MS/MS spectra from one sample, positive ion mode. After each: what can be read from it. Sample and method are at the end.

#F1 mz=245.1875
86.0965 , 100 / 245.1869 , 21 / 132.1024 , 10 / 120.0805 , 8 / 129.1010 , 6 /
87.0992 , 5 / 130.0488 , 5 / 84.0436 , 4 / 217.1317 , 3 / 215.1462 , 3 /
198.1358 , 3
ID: Likely formula C12H24N2O3 ([M+H]+, ion C12H25N2O3+). Retention 1.9 min.
Ranked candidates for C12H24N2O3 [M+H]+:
- Leucylleucine, CC(C)CC(N)C(=O)NC(CC(C)C)C(=O)O 0.34
- H-Leu-Ile-OH, CCC(C)C(NC(=O)C(N)CC(C)C)C(=O)O 0.10
- H-Ile-Leu-OH, CCC(C)C(N)C(=O)NC(CC(C)C)C(=O)O 0.04
- other 0.52
Peak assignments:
- 245.1869 = C12H25N2O3+ precursor
- 132.1024 = C6H14NO2+
- 120.0805 = C8H10N+
- 86.0965 = C5H12N+

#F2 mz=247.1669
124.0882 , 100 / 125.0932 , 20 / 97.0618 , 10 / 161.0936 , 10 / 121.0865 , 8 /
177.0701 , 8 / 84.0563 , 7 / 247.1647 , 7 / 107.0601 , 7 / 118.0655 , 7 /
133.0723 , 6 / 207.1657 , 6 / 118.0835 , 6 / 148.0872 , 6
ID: Composition C12H19N6+; not identified further. Retention 11.9 min.
Peak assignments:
- 247.1647 = C12H19N6+ precursor
- 148.0872 = C8H10N3+
- 124.0882 = C6H10N3+
- 118.0655 = C8H8N+
- 107.0601 = C6H7N2+
- 84.0563 = C3H6N3+

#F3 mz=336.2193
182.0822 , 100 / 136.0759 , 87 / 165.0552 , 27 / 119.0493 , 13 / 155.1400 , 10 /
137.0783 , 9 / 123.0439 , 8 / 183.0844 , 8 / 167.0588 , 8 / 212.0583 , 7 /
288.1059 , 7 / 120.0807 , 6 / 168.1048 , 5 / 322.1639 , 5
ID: Tentative: C10:0 N-Acyl Tyrosine (C19H29NO4, [M+H]+), CCCCCCCCCC(=O)NC(Cc1ccc(O)cc1)C(=O)O, or a close isomer. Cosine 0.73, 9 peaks. Retention 3.8 min.
Peak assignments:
- 182.0822 = C9H12NO3+
- 165.0552 = C9H9O3+
- 136.0759 = C8H10NO+
- 123.0439 = C7H7O2+
- 119.0493 = C8H7O+

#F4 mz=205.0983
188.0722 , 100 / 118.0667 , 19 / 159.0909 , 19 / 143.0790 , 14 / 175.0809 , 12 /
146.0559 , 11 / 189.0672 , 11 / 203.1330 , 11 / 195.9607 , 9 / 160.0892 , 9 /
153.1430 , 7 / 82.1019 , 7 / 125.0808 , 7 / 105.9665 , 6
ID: Likely formula C11H12N2O2 ([M+H]+, ion C11H13N2O2+). Retention 11.1 min.
Ranked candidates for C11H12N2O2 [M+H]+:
- 2-(1H-indol-3-ylmethylamino)acetic acid, O=C(O)CNCc1c[nH]c2ccccc12 0.18
- Tryptophan, NC(Cc1c[nH]c2ccccc12)C(=O)O 0.06
- other 0.76
Peak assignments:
- 189.0672 = C10H9N2O2+
- 188.0722 = C11H10NO2+

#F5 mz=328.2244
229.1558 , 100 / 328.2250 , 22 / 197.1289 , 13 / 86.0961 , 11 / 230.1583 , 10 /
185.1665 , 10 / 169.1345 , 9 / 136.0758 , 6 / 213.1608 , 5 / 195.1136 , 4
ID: Likely formula C16H29N3O4 ([M+H]+, ion C16H30N3O4+). Retention 2.3 min.
Ranked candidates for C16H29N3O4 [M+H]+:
- Diprotin B, CC(C)CC(NC(=O)C1CCCN1C(=O)C(N)C(C)C)C(=O)O 0.50
- CCC(C)C(NC(=O)C1CCCN1C(=O)C(N)C(C)C)C(=O)O 0.31
- other 0.19
Peak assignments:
- 328.2250 = C16H30N3O4+ precursor
- 229.1558 = C11H21N2O3+
- 213.1608 = C11H21N2O2+
- 197.1289 = C10H17N2O2+
- 195.1136 = C10H15N2O2+
- 185.1665 = C10H21N2O+
- 169.1345 = C9H17N2O+
- 136.0758 = C8H10NO+
- 86.0961 = C5H12N+

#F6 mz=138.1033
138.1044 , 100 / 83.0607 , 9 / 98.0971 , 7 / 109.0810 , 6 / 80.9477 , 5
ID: Likely formula C7H11N3 ([M+H]+, ion C7H12N3+). Retention 9.0 min.
Ranked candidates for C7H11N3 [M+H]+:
- 2-methyl-3,3a,4,5-tetrahydropyrazolo[1,5-a]pyrazine, CC1=NN2C=CNCC2C1 0.07
- 2,4-diethyl-1,3,5-triazine, CCc1ncnc(CC)n1 0.04
- 6,7,8,9-tetrahydro-5H-imidazo[1,2-d][1,4]diazepine, c1cn2c(n1)CCNCC2 0.03
- other 0.86
Peak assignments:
- 138.1044 = C7H12N3+ precursor
- 98.0971 = C6H12N+
- 83.0607 = C4H7N2+

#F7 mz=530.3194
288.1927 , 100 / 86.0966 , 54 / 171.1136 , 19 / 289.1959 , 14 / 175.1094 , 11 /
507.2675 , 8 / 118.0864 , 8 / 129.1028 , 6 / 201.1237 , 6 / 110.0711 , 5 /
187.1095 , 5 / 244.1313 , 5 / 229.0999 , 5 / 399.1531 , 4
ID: Likely formula C24H43N5O8 ([M+H]+, ion C24H44N5O8+). Retention 2.0 min.
Peak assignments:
- 288.1927 = C13H26N3O4+
- 201.1237 = C9H17N2O3+
- 187.1095 = C8H15N2O3+
- 171.1136 = C8H15N2O2+
- 129.1028 = C6H13N2O+
- 118.0864 = C5H12NO2+
- 110.0711 = C5H8N3+
- 86.0966 = C5H12N+

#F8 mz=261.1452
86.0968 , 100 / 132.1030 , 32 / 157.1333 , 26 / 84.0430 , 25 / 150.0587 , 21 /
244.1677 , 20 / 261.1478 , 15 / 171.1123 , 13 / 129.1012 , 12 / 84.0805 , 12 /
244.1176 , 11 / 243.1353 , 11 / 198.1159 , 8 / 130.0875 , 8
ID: Likely formula C11H20N2O5 ([M+H]+, ion C11H21N2O5+). Likely class: Carboxylic acids and derivatives. Retention 1.0 min.
Ranked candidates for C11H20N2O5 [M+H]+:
- gamma-Glutamylleucine, CC(C)CC(NC(=O)CCC(N)C(=O)O)C(=O)O 0.20
- gamma-Glu-Ile, CCC(C)C(NC(=O)CCC(N)C(=O)O)C(=O)O 0.11
- other 0.69
Peak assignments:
- 261.1478 = C11H21N2O5+ precursor
- 244.1176 = C11H18NO5+
- 243.1353 = C11H19N2O4+
- 171.1123 = C8H15N2O2+
- 157.1333 = C8H17N2O+
- 132.1030 = C6H14NO2+
- 130.0875 = C6H12NO2+
- 86.0968 = C5H12N+
- 84.0805 = C5H10N+

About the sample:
Species: Escherichia coli
Instrument: maXis 4G
Preparation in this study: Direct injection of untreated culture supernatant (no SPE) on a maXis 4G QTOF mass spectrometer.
Sample: setting: American Gut bloom isolates; extract: untreated, no SPE; method: direct injection, maXis 4G; material: culture supernatant
Dataset: AMG Bloom Attack untreated supernatant
Keywords: bloom, bacteria, cultures
Repository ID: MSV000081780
